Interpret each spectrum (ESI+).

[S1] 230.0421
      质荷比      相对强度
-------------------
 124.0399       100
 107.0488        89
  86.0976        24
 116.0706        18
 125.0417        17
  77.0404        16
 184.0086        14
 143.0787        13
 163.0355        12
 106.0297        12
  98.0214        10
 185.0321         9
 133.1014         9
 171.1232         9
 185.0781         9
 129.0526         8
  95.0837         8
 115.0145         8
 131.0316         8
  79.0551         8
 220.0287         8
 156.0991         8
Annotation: Composition C10H9NNaO4+; not identified further. Another ion of the same compound would help confirm this. Confidence 0.95. Retention time: 0.7 min.

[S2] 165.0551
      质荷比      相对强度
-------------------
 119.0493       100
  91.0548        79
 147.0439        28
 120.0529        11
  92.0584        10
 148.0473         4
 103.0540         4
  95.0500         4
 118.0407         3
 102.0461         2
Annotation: Composition C9H9O3+; not identified further. Likely class: Cinnamic acids and derivatives. Confidence 1.00. Retention time: 2.9 min.

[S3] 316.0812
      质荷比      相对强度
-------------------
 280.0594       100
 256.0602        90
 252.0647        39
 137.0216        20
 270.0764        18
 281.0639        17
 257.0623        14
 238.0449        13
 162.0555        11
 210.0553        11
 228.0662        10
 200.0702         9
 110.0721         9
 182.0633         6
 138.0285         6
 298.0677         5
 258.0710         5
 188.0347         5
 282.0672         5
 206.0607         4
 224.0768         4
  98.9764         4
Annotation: Ion C16H14NO6+, likely [M+H]+ of C16H13NO6; structure open. Confidence 0.79. Retention time: 2.7 min.

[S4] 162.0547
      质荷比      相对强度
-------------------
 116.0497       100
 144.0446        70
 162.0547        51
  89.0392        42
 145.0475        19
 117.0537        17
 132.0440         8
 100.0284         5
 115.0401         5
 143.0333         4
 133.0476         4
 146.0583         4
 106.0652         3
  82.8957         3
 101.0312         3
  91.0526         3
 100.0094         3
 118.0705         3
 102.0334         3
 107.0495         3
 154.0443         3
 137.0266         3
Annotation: Ion C9H8NO2+, likely [M+H]+ of C9H7NO2; structure open. Likely class: Quinolines and derivatives. Confidence 0.97. Retention time: 2.5 min.
Possible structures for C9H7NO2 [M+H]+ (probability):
  2,8-Quinolinediol, O=c1ccc2cccc(O)c2[nH]1: 0.07
  quinoline-2,6-diol, Oc1ccc2nc(O)ccc2c1: 0.04
  Quinoline-4,8-diol, Oc1ccnc2c(O)cccc12: 0.04
  something else: 0.85

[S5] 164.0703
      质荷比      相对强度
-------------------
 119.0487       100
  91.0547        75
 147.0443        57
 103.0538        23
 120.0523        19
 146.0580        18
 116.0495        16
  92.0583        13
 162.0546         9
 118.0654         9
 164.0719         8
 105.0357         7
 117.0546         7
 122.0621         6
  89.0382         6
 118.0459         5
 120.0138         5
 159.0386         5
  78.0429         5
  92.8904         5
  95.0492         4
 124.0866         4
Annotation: Composition C9H10NO2+; not identified further. Confidence 0.99. Retention time: 2.8 min.

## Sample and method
Sample origin: Mus musculus
Mass spectrometer: maXis
Study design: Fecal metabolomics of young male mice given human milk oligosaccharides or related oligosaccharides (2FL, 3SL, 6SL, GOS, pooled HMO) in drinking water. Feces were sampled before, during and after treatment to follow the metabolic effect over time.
Treatment stage: Treatment
Treatment: 2FL in drinking water
Material: feces
Time: day of treatment: d7
Method: C18 reverse phase, positive ESI LC-MS/MS
Repository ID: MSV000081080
